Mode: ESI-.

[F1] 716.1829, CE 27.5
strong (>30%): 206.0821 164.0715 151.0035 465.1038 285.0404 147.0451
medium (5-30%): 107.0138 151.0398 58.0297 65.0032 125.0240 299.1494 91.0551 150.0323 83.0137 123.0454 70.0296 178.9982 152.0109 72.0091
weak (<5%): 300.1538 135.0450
Formula only (level 4): C33H35NO17, [M-H]-.
Annotated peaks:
  m/z 465.1038 C21H21O12-
  m/z 299.1494 C15H23O6-
  m/z 285.0404 C15H9O6-
  m/z 206.0821 C11H12NO3-
  m/z 164.0715 C9H10NO2-
  m/z 151.0398 C8H7O3-
  m/z 147.0451 C9H7O2-
  m/z 125.0240 C6H5O3-
  m/z 123.0454 C7H7O2-
  m/z 91.0551 C7H7-
  m/z 83.0137 C4H3O2-
  m/z 72.0091 C2H2NO2-
  m/z 70.0296 C3H4NO-
  m/z 65.0032 C4HO-
  m/z 58.0297 C2H4NO-

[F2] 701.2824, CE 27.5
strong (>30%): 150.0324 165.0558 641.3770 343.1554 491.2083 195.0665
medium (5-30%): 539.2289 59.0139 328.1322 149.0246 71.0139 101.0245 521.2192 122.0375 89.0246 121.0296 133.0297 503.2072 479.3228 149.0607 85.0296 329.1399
Ion C36H45O14-, likely [M-H]- of C36H46O14; structure open.
Annotated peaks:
  m/z 539.2289 C30H35O9-
  m/z 521.2192 C30H33O8-
  m/z 503.2072 C30H31O7-
  m/z 491.2083 C29H31O7-
  m/z 343.1554 C20H23O5-
  m/z 329.1399 C19H21O5-
  m/z 328.1322 C19H20O5-•
  m/z 195.0665 C10H11O4-
  m/z 165.0558 C9H9O3-
  m/z 150.0324 C8H6O3-•
  m/z 149.0607 C9H9O2-
  m/z 149.0246 C8H5O3-
  m/z 133.0297 C8H5O2-
  m/z 122.0375 C7H6O2-•
  m/z 121.0296 C7H5O2-
  m/z 101.0245 C4H5O3-
  m/z 89.0246 C3H5O3-
  m/z 85.0296 C4H5O2-
  m/z 71.0139 C3H3O2-
  m/z 59.0139 C2H3O2-

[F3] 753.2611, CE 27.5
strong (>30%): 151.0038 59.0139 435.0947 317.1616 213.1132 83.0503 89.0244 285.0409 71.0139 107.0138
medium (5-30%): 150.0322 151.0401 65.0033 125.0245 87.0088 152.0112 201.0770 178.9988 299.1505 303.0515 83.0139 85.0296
Ion formula probably C35H45O18-.
Annotated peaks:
  m/z 435.0947 C20H19O11-
  m/z 317.1616 C15H25O7-
  m/z 303.0515 C15H11O7-
  m/z 299.1505 C15H23O6-
  m/z 285.0409 C15H9O6-
  m/z 213.1132 C11H17O4-
  m/z 201.0770 C9H13O5-
  m/z 152.0112 C7H4O4-•
  m/z 151.0401 C8H7O3-
  m/z 150.0322 C8H6O3-•
  m/z 125.0245 C6H5O3-
  m/z 89.0244 C3H5O3-
  m/z 87.0088 C3H3O3-
  m/z 85.0296 C4H5O2-
  m/z 83.0503 C5H7O-
  m/z 83.0139 C4H3O2-
  m/z 71.0139 C3H3O2-
  m/z 65.0033 C4HO-
  m/z 59.0139 C2H3O2-

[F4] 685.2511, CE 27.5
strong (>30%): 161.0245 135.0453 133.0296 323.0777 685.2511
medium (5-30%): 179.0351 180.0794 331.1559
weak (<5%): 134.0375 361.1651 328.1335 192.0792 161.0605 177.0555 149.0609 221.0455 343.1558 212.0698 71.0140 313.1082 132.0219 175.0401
Ion C35H41O14-, likely [M-H]- of C35H42O14; structure open.
Annotated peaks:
  m/z 685.2511 precursor
  m/z 361.1651 C20H25O6-
  m/z 331.1559 C19H23O5-
  m/z 323.0777 C15H15O8-
  m/z 180.0794 C10H12O3-•
  m/z 179.0351 C9H7O4-
  m/z 161.0245 C9H5O3-
  m/z 135.0453 C8H7O2-
  m/z 133.0296 C8H5O2-
Structure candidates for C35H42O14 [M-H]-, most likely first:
  COc1cc(CC(CO)C(CO)Cc2ccc(OC3OC(COC(=O)C=Cc4ccc(O)c(O)c4)C(O)C(O)C3O)c(OC)c2)ccc1O (in silico): 11%
  not listed: 89%

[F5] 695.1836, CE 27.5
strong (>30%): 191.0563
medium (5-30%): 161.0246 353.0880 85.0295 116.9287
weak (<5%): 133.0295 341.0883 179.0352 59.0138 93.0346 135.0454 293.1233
Ion C31H35O18-, likely [M-H]- of C31H36O18; structure open.
Annotated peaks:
  m/z 353.0880 C16H17O9-
  m/z 341.0883 C15H17O9-
  m/z 191.0563 C7H11O6-
  m/z 161.0246 C9H5O3-
  m/z 133.0295 C8H5O2-
  m/z 85.0295 C4H5O2-

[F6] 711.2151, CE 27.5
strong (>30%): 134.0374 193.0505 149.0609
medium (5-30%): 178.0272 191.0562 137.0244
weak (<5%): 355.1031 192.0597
Composition C32H39O18-; not identified further.
Annotated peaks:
  m/z 355.1031 C16H19O9-
  m/z 193.0505 C10H9O4-
  m/z 191.0562 C7H11O6-
  m/z 178.0272 C9H6O4-•
  m/z 149.0609 C9H9O2-
  m/z 137.0244 C7H5O3-
  m/z 134.0374 C8H6O2-•
Structure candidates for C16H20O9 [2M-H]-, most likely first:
  COc1cc(C=CC(=O)O)ccc1OC1OC(CO)C(O)C(O)C1O: 30%
  Feruloyl Hexoside, COc1cc(C=CC(=O)OC2OC(CO)C(O)C(O)C2O)ccc1O: 9%
  COc1ccc(C=CC(=O)O)cc1OC1OC(CO)C(O)C(O)C1O: 5%
  not listed: 56%

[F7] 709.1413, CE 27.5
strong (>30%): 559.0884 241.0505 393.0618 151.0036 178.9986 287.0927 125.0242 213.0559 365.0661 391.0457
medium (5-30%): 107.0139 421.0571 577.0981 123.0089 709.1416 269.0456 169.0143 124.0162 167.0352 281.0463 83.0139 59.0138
Ion formula probably C34H29O17-.
Annotated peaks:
  m/z 709.1416 precursor
  m/z 577.0981 C29H21O13-
  m/z 559.0884 C29H19O12-
  m/z 421.0571 C22H13O9-
  m/z 393.0618 C21H13O8-
  m/z 391.0457 C21H11O8-
  m/z 365.0661 C20H13O7-
  m/z 287.0927 C16H15O5-
  m/z 281.0463 C16H9O5-
  m/z 269.0456 C15H9O5-
  m/z 241.0505 C14H9O4-
  m/z 213.0559 C13H9O3-
  m/z 169.0143 C7H5O5-
  m/z 167.0352 C8H7O4-
  m/z 125.0242 C6H5O3-
  m/z 124.0162 C6H4O3-•
  m/z 83.0139 C4H3O2-
  m/z 59.0138 C2H3O2-

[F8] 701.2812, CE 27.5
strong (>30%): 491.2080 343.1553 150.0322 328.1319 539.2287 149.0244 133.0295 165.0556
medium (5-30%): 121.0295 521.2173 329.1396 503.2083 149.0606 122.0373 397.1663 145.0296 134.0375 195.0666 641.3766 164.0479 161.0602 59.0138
Ion C36H45O14-, likely [M-H]- of C36H46O14; structure open. Class: Lignan glycosides.
Annotated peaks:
  m/z 539.2287 C30H35O9-
  m/z 521.2173 C30H33O8-
  m/z 503.2083 C30H31O7-
  m/z 491.2080 C29H31O7-
  m/z 397.1663 C23H25O6-
  m/z 343.1553 C20H23O5-
  m/z 329.1396 C19H21O5-
  m/z 328.1319 C19H20O5-•
  m/z 195.0666 C10H11O4-
  m/z 165.0556 C9H9O3-
  m/z 164.0479 C9H8O3-•
  m/z 161.0602 C10H9O2-
  m/z 150.0322 C8H6O3-•
  m/z 149.0606 C9H9O2-
  m/z 149.0244 C8H5O3-
  m/z 145.0296 C9H5O2-
  m/z 134.0375 C8H6O2-•
  m/z 133.0295 C8H5O2-
  m/z 122.0373 C7H6O2-•
  m/z 121.0295 C7H5O2-
  m/z 59.0138 C2H3O2-

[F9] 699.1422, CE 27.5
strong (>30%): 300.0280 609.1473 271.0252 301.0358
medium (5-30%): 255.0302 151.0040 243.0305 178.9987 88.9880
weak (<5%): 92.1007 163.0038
Ion C29H31O20-, likely [M+HCOO]- of C28H30O18; structure open. Class: Flavonoids.
Annotated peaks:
  m/z 609.1473 C27H29O16-
  m/z 301.0358 C15H9O7-
  m/z 300.0280 C15H8O7-•
  m/z 243.0305 C13H7O5-
  m/z 88.9880 C2HO4-

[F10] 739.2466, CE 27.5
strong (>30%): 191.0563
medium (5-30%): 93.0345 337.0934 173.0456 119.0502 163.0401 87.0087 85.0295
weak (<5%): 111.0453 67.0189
Composition C34H43O18-; not identified further.
Annotated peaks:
  m/z 337.0934 C16H17O8-
  m/z 191.0563 C7H11O6-
  m/z 173.0456 C7H9O5-
  m/z 163.0401 C9H7O3-
  m/z 119.0502 C8H7O-
  m/z 111.0453 C6H7O2-
  m/z 93.0345 C6H5O-
  m/z 87.0087 C3H3O3-
  m/z 85.0295 C4H5O2-

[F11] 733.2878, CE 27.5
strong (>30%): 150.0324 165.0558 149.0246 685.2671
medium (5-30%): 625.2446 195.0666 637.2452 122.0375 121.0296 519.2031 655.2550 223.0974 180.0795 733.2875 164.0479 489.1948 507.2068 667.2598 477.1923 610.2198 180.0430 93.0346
Ion C40H45O13-, likely [M-H]- of C40H46O13; structure open.
Annotated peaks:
  m/z 733.2875 precursor
  m/z 685.2671 C39H41O11-
  m/z 655.2550 C38H39O10-
  m/z 637.2452 C38H37O9-
  m/z 625.2446 C37H37O9-
  m/z 519.2031 C30H31O8-
  m/z 477.1923 C28H29O7-
  m/z 223.0974 C12H15O4-
  m/z 195.0666 C10H11O4-
  m/z 180.0795 C10H12O3-•
  m/z 165.0558 C9H9O3-
  m/z 150.0324 C8H6O3-•
  m/z 149.0246 C8H5O3-
  m/z 122.0375 C7H6O2-•
  m/z 121.0296 C7H5O2-
  m/z 93.0346 C6H5O-

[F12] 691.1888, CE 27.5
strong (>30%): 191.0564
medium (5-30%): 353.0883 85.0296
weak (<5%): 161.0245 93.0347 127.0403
Ion C32H35O17-, likely [M-H]- of C32H36O17; structure open.
Annotated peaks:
  m/z 353.0883 C16H17O9-
  m/z 191.0564 C7H11O6-
  m/z 85.0296 C4H5O2-

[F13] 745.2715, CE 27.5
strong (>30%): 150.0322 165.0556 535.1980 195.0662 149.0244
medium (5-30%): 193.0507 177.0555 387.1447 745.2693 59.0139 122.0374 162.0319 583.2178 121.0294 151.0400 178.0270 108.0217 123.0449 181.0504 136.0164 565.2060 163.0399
Ion C37H45O16-, likely [M-H]- of C37H46O16; structure open. Class: Lignan glycosides.
Annotated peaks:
  m/z 745.2693 precursor
  m/z 583.2178 C31H35O11-
  m/z 535.1980 C30H31O9-
  m/z 387.1447 C21H23O7-
  m/z 195.0662 C10H11O4-
  m/z 193.0507 C10H9O4-
  m/z 181.0504 C9H9O4-
  m/z 178.0270 C9H6O4-•
  m/z 177.0555 C10H9O3-
  m/z 165.0556 C9H9O3-
  m/z 163.0399 C9H7O3-
  m/z 162.0319 C9H6O3-•
  m/z 151.0400 C8H7O3-
  m/z 150.0322 C8H6O3-•
  m/z 149.0244 C8H5O3-
  m/z 136.0164 C7H4O3-•
  m/z 123.0449 C7H7O2-
  m/z 122.0374 C7H6O2-•
  m/z 121.0294 C7H5O2-
  m/z 108.0217 C6H4O2-•
  m/z 59.0139 C2H3O2-

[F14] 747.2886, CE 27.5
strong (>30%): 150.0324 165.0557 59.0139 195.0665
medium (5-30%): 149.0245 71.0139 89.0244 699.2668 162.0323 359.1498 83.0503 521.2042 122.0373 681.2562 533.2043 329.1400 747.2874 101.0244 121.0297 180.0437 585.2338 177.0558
Ion C37H47O16-, likely [M-H]- of C37H48O16; structure open.
Annotated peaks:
  m/z 747.2874 precursor
  m/z 699.2668 C36H43O14-
  m/z 681.2562 C36H41O13-
  m/z 585.2338 C31H37O11-
  m/z 533.2043 C27H33O11-
  m/z 521.2042 C26H33O11-
  m/z 359.1498 C20H23O6-
  m/z 329.1400 C19H21O5-
  m/z 195.0665 C10H11O4-
  m/z 177.0558 C10H9O3-
  m/z 165.0557 C9H9O3-
  m/z 162.0323 C9H6O3-•
  m/z 150.0324 C8H6O3-•
  m/z 149.0245 C8H5O3-
  m/z 122.0373 C7H6O2-•
  m/z 121.0297 C7H5O2-
  m/z 101.0244 C4H5O3-
  m/z 89.0244 C3H5O3-
  m/z 83.0503 C5H7O-
  m/z 71.0139 C3H3O2-
  m/z 59.0139 C2H3O2-
Structure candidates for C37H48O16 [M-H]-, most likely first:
  COc1cc(C(O)C(CO)Oc2c(OC)cc(C3Oc4c(OC)cc(CCCOC5OC(CO)C(O)C(O)C5O)cc4C3CO)cc2OC)ccc1O (in silico): 9%
  COc1cc(C(O)C(CO)Oc2c(OC)cc(C3Oc4c(OC)cc(CCCO)cc4C3COC3OC(CO)C(O)C(O)C3O)cc2OC)ccc1O: 4%
  not listed: 87%

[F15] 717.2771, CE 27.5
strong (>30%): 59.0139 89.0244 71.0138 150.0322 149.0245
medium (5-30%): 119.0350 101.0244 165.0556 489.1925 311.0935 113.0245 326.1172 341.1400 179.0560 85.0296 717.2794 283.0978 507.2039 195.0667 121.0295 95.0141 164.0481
Ion C36H45O15-, likely [M-H]- of C36H46O15; structure open.
Annotated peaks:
  m/z 717.2794 precursor
  m/z 507.2039 C29H31O8-
  m/z 489.1925 C29H29O7-
  m/z 341.1400 C20H21O5-
  m/z 326.1172 C19H18O5-•
  m/z 311.0935 C18H15O5-
  m/z 283.0978 C17H15O4-
  m/z 195.0667 C10H11O4-
  m/z 179.0560 C6H11O6-
  m/z 165.0556 C9H9O3-
  m/z 150.0322 C8H6O3-•
  m/z 149.0245 C8H5O3-
  m/z 121.0295 C7H5O2-
  m/z 119.0350 C4H7O4-
  m/z 113.0245 C5H5O3-
  m/z 101.0244 C4H5O3-
  m/z 95.0141 C5H3O2-
  m/z 89.0244 C3H5O3-
  m/z 85.0296 C4H5O2-
  m/z 71.0138 C3H3O2-
  m/z 59.0139 C2H3O2-

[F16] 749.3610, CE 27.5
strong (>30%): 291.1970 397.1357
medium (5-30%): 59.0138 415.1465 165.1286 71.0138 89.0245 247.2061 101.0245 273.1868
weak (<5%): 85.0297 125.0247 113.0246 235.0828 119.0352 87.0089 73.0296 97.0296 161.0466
Composition C35H57O17-; not identified further.
Annotated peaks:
  m/z 415.1465 C15H27O13-
  m/z 397.1357 C15H25O12-
  m/z 291.1970 C18H27O3-
  m/z 273.1868 C18H25O2-
  m/z 235.0828 C9H15O7-
  m/z 165.1286 C11H17O-
  m/z 125.0247 C6H5O3-
  m/z 113.0246 C5H5O3-
  m/z 101.0245 C4H5O3-
  m/z 89.0245 C3H5O3-
  m/z 85.0297 C4H5O2-
  m/z 71.0138 C3H3O2-
  m/z 59.0138 C2H3O2-

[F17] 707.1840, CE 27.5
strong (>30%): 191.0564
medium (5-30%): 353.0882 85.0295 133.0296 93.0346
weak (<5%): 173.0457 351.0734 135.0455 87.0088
Composition C32H35O18-; not identified further. Class: Organooxygen compounds.
Annotated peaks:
  m/z 353.0882 C16H17O9-
  m/z 191.0564 C7H11O6-
  m/z 173.0457 C7H9O5-
  m/z 133.0296 C8H5O2-
  m/z 93.0346 C6H5O-
  m/z 85.0295 C4H5O2-
Structure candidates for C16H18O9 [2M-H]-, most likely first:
  Chlorogenic Acid, O=C(C=Cc1ccc(O)c(O)c1)OC1CC(O)(C(=O)O)CC(O)C1O: 30%
  not listed: 70%

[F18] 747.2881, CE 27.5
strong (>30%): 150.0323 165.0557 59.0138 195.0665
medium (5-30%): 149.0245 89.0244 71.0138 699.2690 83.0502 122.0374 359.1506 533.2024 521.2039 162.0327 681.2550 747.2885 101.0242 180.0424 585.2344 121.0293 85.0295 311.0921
Ion C37H47O16-, likely [M-H]- of C37H48O16; structure open.
Annotated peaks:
  m/z 747.2885 precursor
  m/z 699.2690 C36H43O14-
  m/z 681.2550 C36H41O13-
  m/z 585.2344 C31H37O11-
  m/z 533.2024 C27H33O11-
  m/z 521.2039 C26H33O11-
  m/z 359.1506 C20H23O6-
  m/z 311.0921 C18H15O5-
  m/z 195.0665 C10H11O4-
  m/z 165.0557 C9H9O3-
  m/z 150.0323 C8H6O3-•
  m/z 149.0245 C8H5O3-
  m/z 122.0374 C7H6O2-•
  m/z 121.0293 C7H5O2-
  m/z 101.0242 C4H5O3-
  m/z 89.0244 C3H5O3-
  m/z 85.0295 C4H5O2-
  m/z 83.0502 C5H7O-
  m/z 71.0138 C3H3O2-
  m/z 59.0138 C2H3O2-
Structure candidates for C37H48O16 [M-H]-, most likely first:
  COc1cc(C(O)C(CO)Oc2c(OC)cc(C3Oc4c(OC)cc(CCCOC5OC(CO)C(O)C(O)C5O)cc4C3CO)cc2OC)ccc1O (in silico): 9%
  COc1cc(C(O)C(CO)Oc2c(OC)cc(C3Oc4c(OC)cc(CCCO)cc4C3COC3OC(CO)C(O)C(O)C3O)cc2OC)ccc1O: 4%
  not listed: 87%

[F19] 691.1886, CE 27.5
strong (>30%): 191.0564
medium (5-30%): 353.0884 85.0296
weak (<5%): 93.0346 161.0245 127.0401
Ion C32H35O17-, likely [M-H]- of C32H36O17; structure open.
Annotated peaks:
  m/z 353.0884 C16H17O9-
  m/z 191.0564 C7H11O6-
  m/z 85.0296 C4H5O2-

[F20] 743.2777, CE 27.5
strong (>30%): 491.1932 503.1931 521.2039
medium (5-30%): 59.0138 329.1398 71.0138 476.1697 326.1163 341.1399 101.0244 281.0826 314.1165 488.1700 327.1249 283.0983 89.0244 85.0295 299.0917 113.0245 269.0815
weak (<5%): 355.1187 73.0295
Ion C34H47O18-, likely [M+CH3COO]- of C32H44O16; structure open.
Annotated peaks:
  m/z 521.2039 C26H33O11-
  m/z 503.1931 C26H31O10-
  m/z 491.1932 C25H31O10-
  m/z 476.1697 C24H28O10-•
  m/z 355.1187 C20H19O6-
  m/z 341.1399 C20H21O5-
  m/z 329.1398 C19H21O5-
  m/z 327.1249 C19H19O5-
  m/z 326.1163 C19H18O5-•
  m/z 283.0983 C17H15O4-
  m/z 281.0826 C17H13O4-
  m/z 269.0815 C16H13O4-
  m/z 113.0245 C5H5O3-
  m/z 101.0244 C4H5O3-
  m/z 89.0244 C3H5O3-
  m/z 85.0295 C4H5O2-
  m/z 73.0295 C3H5O2-
  m/z 71.0138 C3H3O2-
  m/z 59.0138 C2H3O2-

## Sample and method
Organism listed for the study: Illicium henryi
Acquired on: Q Exactive
Study: Reference metabolome of Illicium henryi, several tissues, redundant spectra removed
